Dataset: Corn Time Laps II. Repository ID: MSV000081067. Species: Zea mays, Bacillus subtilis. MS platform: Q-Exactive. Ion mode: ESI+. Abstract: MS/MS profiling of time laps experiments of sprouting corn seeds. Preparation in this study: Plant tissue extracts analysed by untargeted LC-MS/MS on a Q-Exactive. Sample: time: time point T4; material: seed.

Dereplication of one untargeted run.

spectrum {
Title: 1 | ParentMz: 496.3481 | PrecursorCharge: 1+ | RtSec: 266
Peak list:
[81.0704,6%] "C6H9+"
[84.0448,11%] "C4H6NO+"
[86.0604,16%] "C4H8NO+"
[97.0287,14%] "C5H5O2+"
[126.0547,6%] "C6H8NO2+"
[170.0814,12%] "C8H12NO3+"
[186.0764,16%] "C8H12NO4+"
[188.0919,14%] "C8H14NO4+"
[201.1025,15%]
[202.1059,13%]
[204.0861,23%] "C8H14NO5+"
[206.1027,78%] "C8H16NO5+"
[316.2853,13%] "C18H38NO3+ (C6H12O6 lost)"
[340.2852,11%]
[358.2969,6%] "C20H40NO4+ (C4H10O5 lost)"
[400.3053,6%] "C22H42NO5+ (C2H8O4 lost)"
[412.3076,11%] "C23H42NO5+ (CH8O4 lost)"
[424.3064,12%] "C24H42NO5+ (H8O4 lost)"
[442.3147,22%] "C24H44NO6+ (3 H2O lost)"
[460.3260,42%] "C24H46NO7+ (2 H2O lost)"
[478.3369,83%] "C24H48NO8+ (H2O lost)"
[496.3496,100%] "C24H50NO9+ (precursor)"
}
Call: Likely formula C24H49NO9 ([M+H]+, ion C24H50NO9+). Estimated probability 0.80.

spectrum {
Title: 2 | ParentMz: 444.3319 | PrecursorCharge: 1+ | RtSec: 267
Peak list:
[97.1013,42%] "C7H13+"
[118.0862,4%] "C5H12NO2+"
[129.1272,11%] "C8H17O+"
[194.1175,5%] "C11H16NO2+"
[236.1647,47%] "C14H22NO2+"
[238.1798,7%] "C14H24NO2+"
[252.1958,5%] "C15H26NO2+ (C9H20O4 lost)"
[254.1751,58%] "C14H24NO3+ (C10H22O3 lost)"
[256.1908,21%] "C14H26NO3+ (C10H20O3 lost)"
[270.2062,5%] "C15H28NO3+ (C9H18O3 lost)"
[272.1854,3%] "C14H26NO4+ (C10H20O2 lost)"
[277.2163,4%]
[295.2260,11%] "C18H31O3+ (C6H15NO3 lost)"
[298.2008,6%] "C16H28NO4+ (C8H18O2 lost)"
[300.1805,18%] "C15H26NO5+ (C9H20O lost)"
[311.2457,11%]
[316.2127,9%] "C16H30NO5+ (C8H16O lost)"
[348.2893,5%] "C22H38NO2+ (C2H8O4 lost)"
[366.3006,27%] "C22H40NO3+ (C2H6O3 lost)"
[398.3268,14%] "C23H44NO4+ (CH2O2 lost)"
[412.3059,22%] "C23H42NO5+ (CH4O lost)"
[444.3322,100%] "C24H46NO6+ (precursor)"
}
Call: Likely formula C24H45NO6 ([M+H]+, ion C24H46NO6+). Estimated probability 0.73.

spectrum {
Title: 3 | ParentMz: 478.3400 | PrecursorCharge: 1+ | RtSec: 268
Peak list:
[81.0338,8%] "C5H5O+"
[84.0445,12%] "C4H6NO+"
[86.0602,24%] "C4H8NO+"
[95.0854,7%] "C7H11+"
[97.0285,17%] "C5H5O2+"
[98.0602,8%] "C5H8NO+"
[99.0439,8%] "C5H7O2+"
[102.0551,8%] "C4H8NO2+"
[117.0547,12%] "C5H9O3+"
[126.0550,8%] "C6H8NO2+"
[170.0815,8%] "C8H12NO3+"
[186.0762,14%] "C8H12NO4+"
[188.0917,16%] "C8H14NO4+"
[204.0868,25%] "C8H14NO5+"
[206.1024,68%] "C8H16NO5+"
[322.2735,8%]
[340.2849,19%] "C20H38NO3+ (C4H10O5 lost)"
[382.2962,7%] "C22H40NO4+ (C2H8O4 lost)"
[424.3058,19%] "C24H42NO5+ (3 H2O lost)"
[442.3164,53%] "C24H44NO6+ (2 H2O lost)"
[460.3270,100%] "C24H46NO7+ (H2O lost)"
[478.3375,34%] "C24H48NO8+ (precursor)"
}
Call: Likely formula C24H47NO8 ([M+H]+, ion C24H48NO8+). Estimated probability 0.96.

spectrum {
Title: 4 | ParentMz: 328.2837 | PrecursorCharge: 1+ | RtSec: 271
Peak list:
[79.0544,3%] "C6H7+"
[81.0700,7%] "C6H9+"
[83.0856,2%] "C6H11+"
[93.0701,4%] "C7H9+"
[95.0856,7%] "C7H11+"
[97.1010,2%] "C7H13+"
[107.0856,4%] "C8H11+"
[109.1017,4%] "C8H13+"
[121.1012,4%] "C9H13+"
[123.1171,3%] "C9H15+"
[125.0960,1%]
[135.1167,3%] "C10H15+ (C9H23NO3 lost)"
[141.1275,3%] "C9H17O+ (C10H21NO2 lost)"
[248.2371,6%] "C17H30N+ (C2H8O3 lost)"
[250.2531,2%] "C17H32N+ (C2H6O3 lost)"
[251.2356,2%]
[266.2473,1%]
[275.1990,1%]
[278.2476,17%] "C18H32NO+ (CH6O2 lost)"
[296.2581,36%] "C18H34NO2+ (CH4O lost)"
[310.2734,22%] "C19H36NO2+ (H2O lost)"
[328.2845,100%] "C19H38NO3+ (precursor)"
}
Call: Ion formula C19H38NO3+; adduct and structure open. Estimated probability 1.00.
Possible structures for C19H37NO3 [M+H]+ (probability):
  methyl 12-(5-hydroxy-6-methylpiperidin-2-yl)dodecanoate, COC(=O)CCCCCCCCCCCC1CCC(O)C(C)N1 8%
  CCCCCCC(O)CC1NC1CCCCCCCC(=O)OC 3%
  not listed 89%

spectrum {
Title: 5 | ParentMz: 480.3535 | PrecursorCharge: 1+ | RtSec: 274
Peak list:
[84.0445,17%] "C4H6NO+"
[86.0602,20%] "C4H8NO+"
[97.0284,18%] "C5H5O2+"
[98.0601,10%] "C5H8NO+"
[102.0551,8%] "C4H8NO2+"
[114.0549,8%] "C5H8NO2+"
[126.0548,11%] "C6H8NO2+"
[144.0654,10%] "C6H10NO3+"
[186.0764,10%] "C8H12NO4+"
[188.0915,14%] "C8H14NO4+"
[204.0867,12%] "C8H14NO5+"
[206.1024,61%] "C8H16NO5+"
[265.2523,8%]
[306.2775,8%]
[324.2896,24%]
[342.3004,44%] "C20H40NO3+ (C4H10O5 lost)"
[384.3092,10%] "C22H42NO4+ (C2H8O4 lost)"
[408.3113,9%] "C24H42NO4+ (H8O4 lost)"
[426.3215,22%] "C24H44NO5+ (3 H2O lost)"
[444.3317,61%] "C24H46NO6+ (2 H2O lost)"
[462.3425,100%] "C24H48NO7+ (H2O lost)"
[480.3554,44%] "C24H50NO8+ (precursor)"
}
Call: Likely formula C24H49NO8 ([M+H]+, ion C24H50NO8+). Estimated probability 0.98.

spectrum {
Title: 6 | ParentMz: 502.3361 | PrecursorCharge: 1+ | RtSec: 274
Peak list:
[141.9958,5%]
[147.0439,18%] "C9H7O2+"
[196.9632,5%]
[293.2109,5%]
[315.9718,5%]
[340.2816,9%] "C18H39NNaO3+ (C6H10O5 lost)"
[382.2925,47%] "C20H41NNaO4+ (C4H8O4 lost)"
[412.3000,6%]
[466.3138,8%]
[500.5928,5%]
[502.3352,100%] "C24H49NNaO8+ (precursor)"
}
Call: Likely formula C24H49NO8 ([M+Na]+, ion C24H49NNaO8+). Another ion of the same compound would help confirm this. Estimated probability 0.91.

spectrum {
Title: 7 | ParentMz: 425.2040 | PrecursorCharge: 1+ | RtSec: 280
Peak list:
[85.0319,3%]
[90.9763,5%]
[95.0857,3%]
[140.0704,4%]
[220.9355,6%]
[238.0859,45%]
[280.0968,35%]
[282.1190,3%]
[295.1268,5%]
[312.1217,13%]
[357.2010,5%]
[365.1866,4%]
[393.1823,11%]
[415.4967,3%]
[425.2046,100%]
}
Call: Unassigned.

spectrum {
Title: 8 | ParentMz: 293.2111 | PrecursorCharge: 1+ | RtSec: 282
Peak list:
[81.0336,5%] "C5H5O+"
[81.0700,6%] "C6H9+"
[91.0543,3%]
[93.0699,5%] "C7H9+"
[95.0492,9%] "C6H7O+ (C12H22O2 lost)"
[95.0856,7%] "C7H11+ (C11H18O3 lost)"
[99.0805,11%] "C6H11O+ (C12H18O2 lost)"
[107.0856,3%]
[109.1012,7%] "C8H13+ (C10H16O3 lost)"
[110.1046,4%]
[119.0856,5%] "C9H11+ (C9H18O3 lost)"
[131.0854,3%]
[133.1011,4%] "C10H13+ (C8H16O3 lost)"
[137.0961,3%]
[141.0909,3%]
[151.1118,100%] "C10H15O+ (C8H14O2 lost)"
[159.1171,4%] "C12H15+ (C6H14O3 lost)"
[161.0963,3%]
[165.1275,4%]
[177.1275,11%] "C12H17O+ (C6H12O2 lost)"
[275.2005,10%] "C18H27O2+ (H2O lost)"
[293.2144,31%] "C18H29O3+ (precursor)"
}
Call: Ion formula C18H29O3+; adduct and structure open. Estimated probability 1.00.

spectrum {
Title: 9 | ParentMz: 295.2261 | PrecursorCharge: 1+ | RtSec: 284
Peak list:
[79.0544,34%] "C6H7+"
[81.0700,100%] "C6H9+"
[83.0855,23%] "C6H11+"
[93.0699,64%] "C7H9+"
[95.0855,94%] "C7H11+"
[97.1012,24%] "C7H13+ (C11H18O3 lost)"
[99.0805,26%] "C6H11O+ (C12H20O2 lost)"
[107.0855,55%] "C8H11+ (C10H20O3 lost)"
[109.1012,69%] "C8H13+ (C10H18O3 lost)"
[119.0855,27%] "C9H11+ (C9H20O3 lost)"
[121.1012,50%] "C9H13+ (C9H18O3 lost)"
[123.1168,36%] "C9H15+ (C9H16O3 lost)"
[133.1012,31%] "C10H13+ (C8H18O3 lost)"
[135.1167,47%] "C10H15+ (C8H16O3 lost)"
[137.1325,19%] "C10H17+ (C8H14O3 lost)"
[147.1170,24%] "C11H15+ (C7H16O3 lost)"
[149.1326,29%] "C11H17+ (C7H14O3 lost)"
[151.1118,37%] "C10H15O+ (C8H16O2 lost)"
[161.1325,23%] "C12H17+ (C6H14O3 lost)"
[217.1950,35%] "C16H25+ (C2H6O3 lost)"
[259.2051,21%] "C18H27O+ (2 H2O lost)"
[277.2157,73%] "C18H29O2+ (H2O lost)"
}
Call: Ion formula probably C18H31O3+. Estimated probability 0.80.

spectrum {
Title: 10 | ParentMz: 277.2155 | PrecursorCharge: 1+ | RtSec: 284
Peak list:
[79.0544,20%] "C6H7+ (C12H22O2 lost)"
[81.0701,47%] "C6H9+ (C12H20O2 lost)"
[87.0441,30%] "C4H7O2+ (C14H22 lost)"
[91.0544,18%] "C7H7+ (C11H22O2 lost)"
[93.0701,28%] "C7H9+ (C11H20O2 lost)"
[95.0856,44%] "C7H11+ (C11H18O2 lost)"
[105.0698,16%] "C8H9+ (C10H20O2 lost)"
[107.0856,15%] "C8H11+ (C10H18O2 lost)"
[109.1015,13%] "C8H13+ (C10H16O2 lost)"
[119.0855,36%] "C9H11+ (C9H18O2 lost)"
[121.1010,19%] "C9H13+ (C9H16O2 lost)"
[133.1013,45%] "C10H13+ (C8H16O2 lost)"
[135.1170,15%] "C10H15+ (C8H14O2 lost)"
[137.1326,19%] "C10H17+ (C8H12O2 lost)"
[147.1168,16%] "C11H15+ (C7H14O2 lost)"
[161.1328,12%] "C12H17+ (C6H12O2 lost)"
[172.0968,56%]
[179.1068,18%] "C11H15O2+ (C7H14 lost)"
[217.1952,100%] "C16H25+ (C2H4O2 lost)"
[241.1942,12%] "C18H25+ (2 H2O lost)"
[259.2054,21%] "C18H27O+ (H2O lost)"
[277.2159,77%] "C18H29O2+ (precursor)"
}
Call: Ion formula C18H29O2+; adduct and structure open. Estimated probability 1.00.

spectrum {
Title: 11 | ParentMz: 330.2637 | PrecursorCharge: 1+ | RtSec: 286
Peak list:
[79.0544,28%] "C6H7+"
[81.0700,100%] "C6H9+"
[83.0857,31%] "C6H11+"
[93.0699,49%] "C7H9+"
[95.0856,46%] "C7H11+"
[97.1012,20%] "C7H13+"
[107.0855,32%] "C8H11+"
[109.1012,85%] "C8H13+"
[119.0855,39%] "C9H11+"
[121.1011,27%] "C9H13+"
[123.1168,28%] "C9H15+"
[125.0962,22%] "C8H13O+"
[133.1011,23%] "C10H13+ (C8H23NO4 lost)"
[135.1168,19%] "C10H15+ (C8H21NO4 lost)"
[137.0961,21%] "C9H13O+ (C9H23NO3 lost)"
[139.1118,23%] "C9H15O+ (C9H21NO3 lost)"
[147.1170,22%] "C11H15+ (C7H21NO4 lost)"
[155.1067,55%] "C9H15O2+ (C9H21NO2 lost)"
[161.1326,20%] "C12H17+ (C6H19NO4 lost)"
[173.1174,83%] "C9H17O3+ (C9H19NO lost)"
[277.2158,72%] "C18H29O2+ (2 H2O + NH3 lost)"
[295.2262,35%] "C18H31O3+ (H2O + NH3 lost)"
}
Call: Likely formula C18H32O4 ([M+NH4]+, ion C18H36NO4+). Estimated probability 0.97.

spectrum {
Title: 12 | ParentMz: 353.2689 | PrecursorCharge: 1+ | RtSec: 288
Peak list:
[79.0545,19%] "C6H7+"
[81.0701,60%] "C6H9+"
[93.0700,27%] "C7H9+"
[95.0857,61%] "C7H11+"
[107.0855,29%] "C8H11+"
[109.1013,38%] "C8H13+"
[121.1012,45%] "C9H13+"
[123.1169,26%] "C9H15+"
[131.0855,17%] "C10H11+"
[133.1013,19%] "C10H13+"
[135.1168,39%] "C10H15+"
[145.1011,17%] "C11H13+"
[147.1168,17%] "C11H15+"
[149.1326,28%] "C11H17+"
[159.1170,22%] "C12H15+ (C9H22O4 lost)"
[163.1481,20%] "C12H19+ (C9H18O4 lost)"
[173.1331,24%] "C13H17+ (C8H20O4 lost)"
[187.1484,16%] "C14H19+ (C7H18O4 lost)"
[243.2108,40%] "C18H27+ (C3H10O4 lost)"
[261.2211,100%] "C18H29O+ (C3H8O3 lost)"
[335.2582,21%] "C21H35O3+ (H2O lost)"
[353.2692,23%] "C21H37O4+ (precursor)"
}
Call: Ion formula C21H37O4+; adduct and structure open. Likely class: Fatty Acyls. Estimated probability 1.00.

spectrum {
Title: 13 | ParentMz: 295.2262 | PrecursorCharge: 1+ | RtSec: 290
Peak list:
[79.0544,23%] "C6H7+"
[81.0701,39%] "C6H9+"
[83.0856,17%] "C6H11+"
[93.0700,40%] "C7H9+"
[95.0491,15%] "C6H7O+"
[95.0856,36%] "C7H11+"
[97.1012,19%] "C7H13+ (C11H18O3 lost)"
[99.0806,19%] "C6H11O+ (C12H20O2 lost)"
[105.0701,16%] "C8H9+ (C10H22O3 lost)"
[107.0856,28%] "C8H11+ (C10H20O3 lost)"
[109.1012,23%] "C8H13+ (C10H18O3 lost)"
[119.0858,20%] "C9H11+ (C9H20O3 lost)"
[121.1011,27%] "C9H13+ (C9H18O3 lost)"
[125.0960,17%] "C8H13O+ (C10H18O2 lost)"
[133.0650,31%] "C9H9O+ (C9H22O2 lost)"
[133.1011,23%] "C10H13+ (C8H18O3 lost)"
[135.1169,22%] "C10H15+ (C8H16O3 lost)"
[137.0962,20%] "C9H13O+ (C9H18O2 lost)"
[149.1324,15%] "C11H17+ (C7H14O3 lost)"
[151.1119,28%] "C10H15O+ (C8H16O2 lost)"
[277.2158,100%] "C18H29O2+ (H2O lost)"
[295.2262,80%] "C18H31O3+ (precursor)"
}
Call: Ion formula C18H31O3+; adduct and structure open. Estimated probability 1.00.

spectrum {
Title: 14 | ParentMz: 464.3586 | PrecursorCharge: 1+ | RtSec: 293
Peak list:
[81.0701,7%] "C6H9+"
[84.0445,16%] "C4H6NO+"
[86.0600,6%] "C4H8NO+"
[95.0856,8%] "C7H11+"
[97.0285,22%] "C5H5O2+"
[102.0550,9%] "C4H8NO2+"
[144.0656,9%] "C6H10NO3+"
[186.0762,9%] "C8H12NO4+"
[266.2841,7%] "C18H36N+ (C6H14O7 lost)"
[278.2840,18%]
[284.2945,26%] "C18H38NO+ (C6H12O6 lost)"
[308.2942,43%]
[320.2937,6%] "C21H38NO+ (C3H12O6 lost)"
[326.3053,48%] "C20H40NO2+ (C4H10O5 lost)"
[350.3055,9%] "C22H40NO2+ (C2H10O5 lost)"
[368.3160,16%] "C22H42NO3+ (C2H8O4 lost)"
[380.3165,12%] "C23H42NO3+ (CH8O4 lost)"
[392.3158,7%] "C24H42NO3+ (H8O4 lost)"
[410.3267,32%] "C24H44NO4+ (3 H2O lost)"
[428.3372,86%] "C24H46NO5+ (2 H2O lost)"
[446.3476,100%] "C24H48NO6+ (H2O lost)"
[464.3592,10%] "C24H50NO7+ (precursor)"
}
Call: Likely formula C24H49NO7 ([M+H]+, ion C24H50NO7+). Estimated probability 0.99.

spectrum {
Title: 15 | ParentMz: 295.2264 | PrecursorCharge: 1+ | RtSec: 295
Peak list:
[79.0544,25%] "C6H7+"
[81.0700,45%] "C6H9+"
[83.0856,19%] "C6H11+"
[91.0543,14%] "C7H7+"
[93.0699,43%] "C7H9+"
[95.0855,34%] "C7H11+"
[97.1012,31%] "C7H13+ (C11H18O3 lost)"
[99.0804,15%] "C6H11O+ (C12H20O2 lost)"
[105.0699,17%] "C8H9+ (C10H22O3 lost)"
[107.0855,31%] "C8H11+ (C10H20O3 lost)"
[109.1012,28%] "C8H13+ (C10H18O3 lost)"
[119.0855,17%] "C9H11+ (C9H20O3 lost)"
[121.1012,23%] "C9H13+ (C9H18O3 lost)"
[125.0961,26%] "C8H13O+ (C10H18O2 lost)"
[133.1012,16%] "C10H13+ (C8H18O3 lost)"
[135.1168,22%] "C10H15+ (C8H16O3 lost)"
[147.1167,16%] "C11H15+ (C7H16O3 lost)"
[149.1326,14%] "C11H17+ (C7H14O3 lost)"
[151.1118,21%] "C10H15O+ (C8H16O2 lost)"
[189.1123,14%]
[277.2158,100%] "C18H29O2+ (H2O lost)"
[295.2261,68%] "C18H31O3+ (precursor)"
}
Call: Ion formula C18H31O3+; adduct and structure open. Estimated probability 1.00.

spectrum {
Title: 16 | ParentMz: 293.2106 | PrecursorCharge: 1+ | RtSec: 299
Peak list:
[81.0700,12%] "C6H9+"
[91.0542,8%] "C7H7+"
[93.0699,12%] "C7H9+"
[95.0491,7%] "C6H7O+ (C12H22O2 lost)"
[95.0855,13%] "C7H11+ (C11H18O3 lost)"
[105.0699,14%] "C8H9+ (C10H20O3 lost)"
[107.0855,9%] "C8H11+ (C10H18O3 lost)"
[109.1012,7%] "C8H13+ (C10H16O3 lost)"
[119.0855,9%] "C9H11+ (C9H18O3 lost)"
[121.1012,7%] "C9H13+ (C9H16O3 lost)"
[131.0855,11%] "C10H11+ (C8H18O3 lost)"
[133.1012,16%] "C10H13+ (C8H16O3 lost)"
[145.1012,9%] "C11H13+ (C7H16O3 lost)"
[147.1168,14%] "C11H15+ (C7H14O3 lost)"
[151.1118,50%] "C10H15O+ (C8H14O2 lost)"
[159.1168,8%] "C12H15+ (C6H14O3 lost)"
[163.1118,6%] "C11H15O+ (C7H14O2 lost)"
[173.1325,6%] "C13H17+ (C5H12O3 lost)"
[177.1275,7%] "C12H17O+ (C6H12O2 lost)"
[257.1898,16%] "C18H25O+ (2 H2O lost)"
[275.2001,100%] "C18H27O2+ (H2O lost)"
[293.2105,46%] "C18H29O3+ (precursor)"
}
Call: Ion formula C18H29O3+; adduct and structure open. Estimated probability 0.99.

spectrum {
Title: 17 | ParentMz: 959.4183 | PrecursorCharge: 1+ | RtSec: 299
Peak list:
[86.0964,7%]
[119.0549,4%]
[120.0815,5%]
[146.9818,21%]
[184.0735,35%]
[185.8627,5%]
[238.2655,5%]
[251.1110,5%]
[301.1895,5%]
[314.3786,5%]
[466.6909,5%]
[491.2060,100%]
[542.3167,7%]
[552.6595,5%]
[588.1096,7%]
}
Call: No confident match or formula.

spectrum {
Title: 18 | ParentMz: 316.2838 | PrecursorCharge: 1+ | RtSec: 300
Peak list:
[81.0699,20%] "C6H9+"
[83.0855,13%] "C6H11+"
[88.0756,6%] "C4H10NO+"
[95.0856,29%] "C7H11+"
[97.1010,8%] "C7H13+"
[107.0859,5%] "C8H11+"
[109.1011,17%] "C8H13+"
[121.1013,8%] "C9H13+ (C9H25NO3 lost)"
[123.1170,7%] "C9H15+ (C9H23NO3 lost)"
[149.0602,23%]
[149.0964,6%] "C10H13O+ (C8H25NO2 lost)"
[150.0632,25%]
[177.0907,5%]
[182.1178,8%]
[183.1208,16%]
[201.1318,13%]
[242.2478,31%] "C15H32NO+ (C3H6O2 lost)"
[252.2694,23%] "C17H34N+ (CH2O2 + H2O lost)"
[270.2765,6%]
[280.2632,64%] "C18H34NO+ (2 H2O lost)"
[298.2738,70%] "C18H36NO2+ (H2O lost)"
[316.2843,100%] "C18H38NO3+ (precursor)"
}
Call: Ion formula C18H38NO3+; adduct and structure open. Estimated probability 1.00.

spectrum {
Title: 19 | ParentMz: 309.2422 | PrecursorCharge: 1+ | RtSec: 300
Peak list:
[79.0545,35%] "C6H7+"
[81.0700,53%] "C6H9+"
[93.0699,58%] "C7H9+"
[95.0855,38%] "C7H11+"
[97.1012,36%] "C7H13+"
[99.0805,51%] "C6H11O+"
[105.0699,30%] "C8H9+"
[107.0856,59%] "C8H11+"
[109.1012,37%] "C8H13+"
[119.0856,27%] "C9H11+ (C10H22O3 lost)"
[121.1013,36%] "C9H13+ (C10H20O3 lost)"
[125.0961,44%] "C8H13O+ (C11H20O2 lost)"
[133.1012,35%] "C10H13+ (C9H20O3 lost)"
[135.1169,39%] "C10H15+ (C9H18O3 lost)"
[147.1171,26%] "C11H15+ (C8H18O3 lost)"
[151.1118,46%] "C10H15O+ (C9H18O2 lost)"
[161.1326,35%] "C12H17+ (C7H16O3 lost)"
[175.1484,23%] "C13H19+ (C6H14O3 lost)"
[203.1275,25%]
[241.1949,24%]
[259.2057,27%]
[277.2159,100%]
}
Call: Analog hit: FA 18:2;O | [M+H]+ | delta +12.0000 | +C. So [M+H]+ of C19H32O3. The scaffold is a hypothesis.

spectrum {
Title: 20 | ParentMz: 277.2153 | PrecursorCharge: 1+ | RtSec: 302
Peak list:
[79.0544,56%] "C6H7+ (C12H22O2 lost)"
[81.0700,31%] "C6H9+ (C12H20O2 lost)"
[83.0856,8%] "C6H11+ (C12H18O2 lost)"
[91.0543,16%] "C7H7+ (C11H22O2 lost)"
[93.0699,100%] "C7H9+ (C11H20O2 lost)"
[95.0491,6%] "C6H7O+ (C12H22O lost)"
[95.0855,27%] "C7H11+ (C11H18O2 lost)"
[97.1012,7%] "C7H13+ (C11H16O2 lost)"
[105.0699,13%] "C8H9+ (C10H20O2 lost)"
[107.0855,61%] "C8H11+ (C10H18O2 lost)"
[109.1012,16%] "C8H13+ (C10H16O2 lost)"
[119.0856,13%] "C9H11+ (C9H18O2 lost)"
[121.1012,72%] "C9H13+ (C9H16O2 lost)"
[131.0856,6%] "C10H11+ (C8H18O2 lost)"
[133.1012,19%] "C10H13+ (C8H16O2 lost)"
[135.1168,77%] "C10H15+ (C8H14O2 lost)"
[147.1169,11%] "C11H15+ (C7H14O2 lost)"
[149.1326,30%] "C11H17+ (C7H12O2 lost)"
[161.1325,7%] "C12H17+ (C6H12O2 lost)"
[163.1482,7%] "C12H19+ (C6H10O2 lost)"
[259.2057,6%] "C18H27O+ (H2O lost)"
[277.2159,63%] "C18H29O2+ (precursor)"
}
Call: Ion formula C18H29O2+; adduct and structure open. Estimated probability 1.00.

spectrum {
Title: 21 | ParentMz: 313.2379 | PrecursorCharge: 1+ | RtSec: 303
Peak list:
[79.0545,4%] "C6H7+"
[81.0700,6%] "C6H9+"
[91.0543,3%]
[93.0699,8%] "C7H9+"
[95.0491,4%] "C6H7O+"
[95.0855,10%] "C7H11+"
[99.0805,6%] "C6H11O+"
[107.0855,4%] "C8H11+"
[109.1013,6%] "C8H13+"
[119.0855,4%] "C9H11+ (C9H22O4 lost)"
[121.1012,5%] "C9H13+ (C9H20O4 lost)"
[133.1012,3%] "C10H13+ (C8H20O4 lost)"
[135.1168,5%] "C10H15+ (C8H18O4 lost)"
[137.0963,5%] "C9H13O+ (C9H20O3 lost)"
[139.1119,4%] "C9H15O+ (C9H18O3 lost)"
[147.1167,3%] "C11H15+ (C7H18O4 lost)"
[151.1118,11%] "C10H15O+ (C8H18O3 lost)"
[161.1325,3%] "C12H17+ (C6H16O4 lost)"
[179.1431,4%] "C12H19O+ (C6H14O3 lost)"
[221.1541,4%]
[277.2158,54%] "C18H29O2+ (2 H2O lost)"
[295.2262,100%] "C18H31O3+ (H2O lost)"
}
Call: Level 3: related to FA 18:2;O, with +O (+15.9949 Da). Likely C18H32O4, observed as [M+H]+. Likely change: an extra oxygen (hydroxylated or oxidized form). Treat the relationship as a lead only.

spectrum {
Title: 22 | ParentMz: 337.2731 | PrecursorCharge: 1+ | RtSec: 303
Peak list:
[79.0544,10%] "C6H7+"
[81.0701,42%] "C6H9+"
[83.0857,17%] "C6H11+"
[91.0542,6%] "C7H7+"
[93.0700,15%] "C7H9+"
[95.0856,42%] "C7H11+"
[97.0651,4%] "C6H9O+"
[97.1012,13%] "C7H13+"
[105.0699,6%] "C8H9+"
[107.0857,10%] "C8H11+"
[109.1013,20%] "C8H13+"
[119.0855,6%] "C9H11+"
[121.1013,10%] "C9H13+"
[123.1169,9%] "C9H15+"
[133.1012,8%] "C10H13+"
[135.1168,6%] "C10H15+"
[147.1168,5%] "C11H15+ (C10H22O3 lost)"
[161.1324,4%] "C12H17+ (C9H20O3 lost)"
[182.0818,5%]
[196.1119,6%]
[263.2351,4%]
[337.2735,100%] "C21H37O3+ (precursor)"
}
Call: Ion formula C21H37O3+; adduct and structure open. Estimated probability 1.00.

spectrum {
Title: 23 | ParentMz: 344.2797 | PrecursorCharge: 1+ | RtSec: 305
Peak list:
[81.0700,24%] "C6H9+"
[83.0493,28%] "C5H7O+"
[83.0857,22%] "C6H11+"
[93.0701,16%] "C7H9+"
[95.0855,32%] "C7H11+"
[102.0915,17%] "C5H12NO+"
[109.1012,15%] "C8H13+"
[119.0858,14%] "C9H11+"
[121.1014,14%] "C9H13+"
[130.0501,19%] "C5H8NO3+"
[133.1014,14%] "C10H13+"
[245.2262,17%] "C18H29+ (CH9NO4 lost)"
[262.2519,17%] "C18H32N+ (CH6O4 lost)"
[263.2368,38%] "C18H31O+ (CH7NO3 lost)"
[268.2639,19%] "C17H34NO+ (C2H4O3 lost)"
[280.2635,81%] "C18H34NO+ (CH2O2 + H2O lost)"
[286.2725,14%]
[298.2734,100%] "C18H36NO2+ (CH2O2 lost)"
[316.2846,67%] "C18H38NO3+ (CO lost)"
[326.2691,61%] "C19H36NO3+ (H2O lost)"
[326.3057,16%]
[344.2796,23%] "C19H38NO4+ (precursor)"
}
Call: Ion formula C19H38NO4+; adduct and structure open. Estimated probability 1.00.

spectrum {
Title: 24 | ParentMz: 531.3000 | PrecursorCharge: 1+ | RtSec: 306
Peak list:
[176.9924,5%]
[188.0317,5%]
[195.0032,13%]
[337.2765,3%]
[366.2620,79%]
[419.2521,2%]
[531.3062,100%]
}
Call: Unassigned.

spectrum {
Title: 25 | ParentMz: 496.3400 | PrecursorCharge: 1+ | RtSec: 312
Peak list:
[86.0965,18%] "C5H12N+"
[104.1071,75%] "C5H14NO+"
[124.9999,6%] "C2H6O4P+"
[184.0735,100%] "C5H15NO4P+"
[313.2734,2%]
[478.3287,8%] "C24H49NO6P+ (H2O lost)"
[496.3414,19%] "C24H51NO7P+ (precursor)"
}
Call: [M+H]+ of LPC 16:0, C24H50NO7P (rule-based lipid annotation). The spectrum gives chain length, not branching or attachment site.
